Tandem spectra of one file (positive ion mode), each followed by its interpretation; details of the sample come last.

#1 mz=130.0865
strong (>30%): 84.081 [C5H10N+ (loss of CH2O2)] 84.044 [C4H6NO+ (loss of C2H6O)] 130.086 [C6H12NO2+ precursor]
medium (5-30%): 72.937 125.961 113.964 85.084 122.019
weak (<5%): 86.096 [C5H12N+ (loss of CO2)] 107.950 85.028 [C4H5O2+ (loss of C2H7N)] 56.965 90.948 98.975
Result: Ion formula C6H12NO2+; adduct and structure open. May be an in-source fragment. Elutes at 0.3 min.

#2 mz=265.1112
strong (>30%): 122.071 [C6H8N3+]
medium (5-30%): 144.048 [C6H10NOS+] 207.014 150.977 134.033 96.922 207.054 123.075 191.040
weak (<5%): 112.896 191.077 229.980 158.996 177.007
Result: Ion formula C12H17N4OS+; adduct and structure open. Elutes at 0.4 min.

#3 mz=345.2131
strong (>30%): 72.081 [C4H10N+] 189.124 [C8H17N2O3+] 129.103 [C6H13N2O+]
medium (5-30%): 157.099 256.166 [C12H22N3O3+ (loss of C3H7NO2)] 211.148 70.066 [C4H8N+] 73.085
weak (<5%): 86.097 190.129
Result: Likely formula C15H28N4O5 ([M+H]+, ion C15H29N4O5+). Elutes at 0.9 min.
Structure candidates for C15H28N4O5 [M+H]+, most likely first: CC(NC(=O)C(NC(=O)C(NC(=O)CN)C(C)C)C(C)C)C(=O)O (in silico), p=0.10 | none of these, p=0.90

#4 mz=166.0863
strong (>30%): 120.081 [C8H10N+ (loss of CH2O2)]
medium (5-30%): 84.960 121.084 142.967 102.971 166.088
weak (<5%): 116.966 120.982 103.054 131.049 139.983 105.963 107.049
Result: Likely formula C9H11NO2 ([M+H]+, ion C9H12NO2+). Elutes at 1.0 min.
Structure candidates for C9H11NO2 [M+H]+, most likely first: Phenylalanine, NC(Cc1ccccc1)C(=O)O, p=0.41 | none of these, p=0.59

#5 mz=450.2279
strong (>30%): 162.022 [C5H8NO3S+]
medium (5-30%): 184.074 201.131 [C11H21OS+] 144.013 [CH6NO7+] 69.070 [C5H9+] 304.157 116.018 86.097 [C5H12N+] 83.086 [C6H11+] 375.199 321.188 88.040 [C3H6NO2+] 104.108 [C5H14NO+] 447.350
Result: Likely formula C19H35N3O7S ([M+H]+, ion C19H36N3O7S+). Elutes at 2.2 min.
Structure candidates for C19H35N3O7S [M+H]+, most likely first: CCCCCCC(CCO)SCC(NC(=O)CCC(N)C(=O)O)C(=O)NCC(=O)O (in silico), p=0.08 | NC(CCC(=O)NC(CSCCCCCCCCCO)C(=O)NCC(=O)O)C(=O)O (in silico), p=0.04 | CCCCCCCC(CO)SCC(NC(=O)CCC(N)C(=O)O)C(=O)NCC(=O)O (in silico), p=0.03 | none of these, p=0.85

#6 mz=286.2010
strong (>30%): 85.029 [C4H5O2+] 286.201 [C15H28NO4+ precursor]
medium (5-30%): 60.082 [C3H10N+] 152.073 227.130
weak (<5%): 269.192 125.097 91.926 240.913 144.102 107.086 81.071 144.998 89.912
Result: Level 3: CAR 8:1 | C15H27NO4 | [M+H]+. Elutes at 2.2 min.

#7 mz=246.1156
strong (>30%): 124.087
medium (5-30%): 246.115 [C11H20NO3S+ precursor] 154.123 [C9H16NO+ (loss of C2H4O2S)] 228.105 [C11H18NO2S+ (loss of H2O)] 142.123 [C8H16NO+] 231.145 153.129 69.071 [C5H9+]
weak (<5%): 173.029 124.114 [C8H14N+] 218.124 86.061 86.991 200.114
Result: Ion formula probably C11H20NO3S+. Elutes at 2.4 min.

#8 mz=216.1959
strong (>30%): 163.148 [C12H19+ (loss of 2 H2O + NH3)] 83.086 [C6H11+] 181.159 [C12H21O+ (loss of H2O + NH3)] 97.102 [C7H13+] 81.070 [C6H9+] 69.070 [C5H9+]
medium (5-30%): 107.087 [C8H11+] 95.087 [C7H11+] 121.103 176.975 97.066 [C6H9O+] 55.055 [C4H7+] 198.188 93.071 [C7H9+]
Result: Ion formula C12H26NO2+; adduct and structure open. Elutes at 2.4 min.

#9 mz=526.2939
strong (>30%): 385.274 [C25H37O3+] 386.277
medium (5-30%): 67.055 [C5H7+] 93.070 [C7H9+] 91.054 [C7H7+] 79.054 [C6H7+] 81.070 [C6H9+] 105.070 [C8H9+] 95.086 [C7H11+] 119.086 [C9H11+] 131.086 [C10H11+] 107.086 [C8H11+] 117.070 [C9H9+] 133.101 [C10H13+]
Result: Ion formula C27H45NO7P+; adduct and structure open. Elutes at 3.4 min.

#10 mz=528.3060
strong (>30%): 387.290 [C25H39O3+] 104.107 [C5H14NO+] 388.293
medium (5-30%): 471.248 [C24H40O7P+ (loss of C3H7N)] 67.055 [C5H7+] 81.070 [C6H9+] 93.070 [C7H9+] 95.086 [C7H11+] 91.054 [C7H7+] 184.074 [C5H15NO4P+] 79.054 [C6H7+] 86.096 [C5H12N+] 119.086 [C9H11+] 107.086 [C8H11+]
Result: Ion formula C27H47NO7P+; adduct and structure open. Class: Glycerophospholipids. Elutes at 3.5 min.

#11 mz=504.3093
strong (>30%): 363.290 [C23H39O3+]
medium (5-30%): 364.293 81.070 [C6H9+] 95.086 [C7H11+] 67.055 [C5H7+] 93.070 [C7H9+] 109.101 [C8H13+] 69.070 [C5H9+] 121.101 [C9H13+] 107.086 [C8H11+] 79.054 [C6H7+] 57.034 [C3H5O+] 184.074 [C5H15NO4P+]
weak (<5%): 55.055 [C4H7+]
Result: Ion formula C25H47NO7P+; adduct and structure open. Elutes at 3.5 min.

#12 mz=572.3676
strong (>30%): 184.074 [C5H15NO4P+] 104.107 [C5H14NO+]
medium (5-30%): 86.097 572.371 [C30H55NO7P+ precursor] 125.000 [C2H6O4P+] 185.077
weak (<5%): 60.081 105.110 554.361 [C30H53NO6P+ (loss of H2O)] 389.305 [C25H41O3+] 88.040 106.050
Result: C30H54NO7P, seen as [M+H]+: LPC 22:4. Double-bond position and branching are not determined. Elutes at 3.9 min.

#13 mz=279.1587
strong (>30%): 149.024 [C8H5O3+]
medium (5-30%): 57.070 [C4H9+] 150.027 71.086 147.117 99.081 95.086 [C7H11+] 81.070 [C6H9+]
weak (<5%): 109.101 [C8H13+] 243.211 69.070 [C5H9+] 121.102 [C9H13+] 67.055 [C5H7+] 133.101 [C10H13+]
Result: Level 3: C16H22O4 | [M+H]+ | Dibutyl phthalate or isomer | CCCCOC(=O)c1ccccc1C(=O)OCCCC Alternative with the same formula: Diisobutyl phthalate (CC(C)COC(=O)c1ccccc1C(=O)OCC(C)C). Elutes at 4.2 min.

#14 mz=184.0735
strong (>30%): 184.074 [C5H15NO4P+ precursor] 86.097 [C5H12N+ (loss of H3PO4)] 125.000 [C2H6O4P+ (loss of C3H9N)]
medium (5-30%): 60.081 [C3H10N+] 113.964 72.081 [C4H10N+] 160.977
weak (<5%): 117.981 87.100 97.077 131.975 70.066 [C4H8N+] 111.092 112.087
Result: Ion formula C5H15NO4P+; adduct and structure open. May be an in-source fragment. Elutes at 4.3 min.

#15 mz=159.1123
strong (>30%): 72.081 [C4H10N+ (loss of C3H5NO2)] 120.056 128.951 116.071 [C5H10NO2+ (loss of C2H5N)] 55.935 115.087 [C5H11N2O+ (loss of C2H4O)] 70.065 [C4H8N+ (loss of C3H7NO2)] 146.962 100.076 [C5H10NO+ (loss of C2H5NO)] 114.091 [C6H12NO+ (loss of CH3NO)]
medium (5-30%): 87.055 [C3H7N2O+ (loss of C4H8O)] 143.120 98.097 [C6H12N+ (loss of CH3NO2)] 131.974
Result: Likely formula C7H14N2O2 ([M+H]+, ion C7H15N2O2+). Elutes at 4.6 min.
Structure candidates for C7H14N2O2 [M+H]+, most likely first: CC(=O)C(=O)NCCCCN (in silico), p=0.15 | CC(=N)CCCC(N)C(=O)O (in silico), p=0.03 | none of these, p=0.82

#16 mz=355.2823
strong (>30%): 95.086 [C7H11+] 81.070 [C6H9+] 109.101 [C8H13+] 67.055 263.236 [C18H31O+ (loss of C3H8O3)] 245.226 [C18H29+] 121.101 [C9H13+] 337.274 [C21H37O3+ (loss of H2O)] 83.086 [C6H11+] 184.074 123.117 [C9H15+] 69.070 161.132 [C12H17+]
medium (5-30%): 107.086 [C8H11+]
Result: Tentative: MG 18:2 (C21H38O4, [M+H]+). The chain is known only by its carbons and double bonds. Elutes at 4.7 min.

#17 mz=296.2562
strong (>30%): 296.258 [C18H34NO2+ precursor] 95.085 [C7H11+] 81.070 [C6H9+]
medium (5-30%): 278.248 [C18H32NO+ (loss of H2O)] 69.070 [C5H9+] 109.101 [C8H13+] 67.055 [C5H7+] 83.086 [C6H11+] 71.086 [C5H11+] 97.101 [C7H13+] 123.117 [C9H15+] 279.235 135.117 [C10H15+] 93.070 [C7H9+]
Result: Ion formula C18H34NO2+; adduct and structure open. Elutes at 5.3 min.

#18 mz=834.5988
strong (>30%): 184.074 [C5H15NO4P+] 146.982 86.096 [C5H12N+]
medium (5-30%): 81.070 [C6H9+] 95.085 [C7H11+] 651.533 185.077 93.070 [C7H9+] 67.055 [C5H7+]
weak (<5%): 125.000 [C2H6O4P+] 57.070 [C4H9+] 652.536 79.054 69.070
Result: Lipid PC 40:6 (C48H84NO8P, [M+H]+); chains and positions are not fixed. Elutes at 5.6 min.

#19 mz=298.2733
strong (>30%): 298.273 [C18H36NO2+ precursor] 57.070 [C4H9+]
medium (5-30%): 71.086 [C5H11+] 257.247 [C16H33O2+ (loss of C2H3N)] 95.086 [C7H11+] 81.070 [C6H9+] 83.086 [C6H11+] 69.070 [C5H9+] 85.101 [C6H13+] 109.101 [C8H13+] 97.101 [C7H13+] 123.117 [C9H15+] 67.055 [C5H7+] 103.076 [C5H11O2+]
Result: Ion formula C18H36NO2+; adduct and structure open. Elutes at 5.6 min.

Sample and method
Species: Mus musculus
Mass spectrometer: Q-Exactive
Preparation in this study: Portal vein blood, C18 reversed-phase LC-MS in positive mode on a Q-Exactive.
Sample: genotype: LDLR knockout; material: portal vein blood; medium: high-fat diet; method: C18 reversed-phase, positive mode, Q-Exactive
Title: Mouse Blood Metabolites
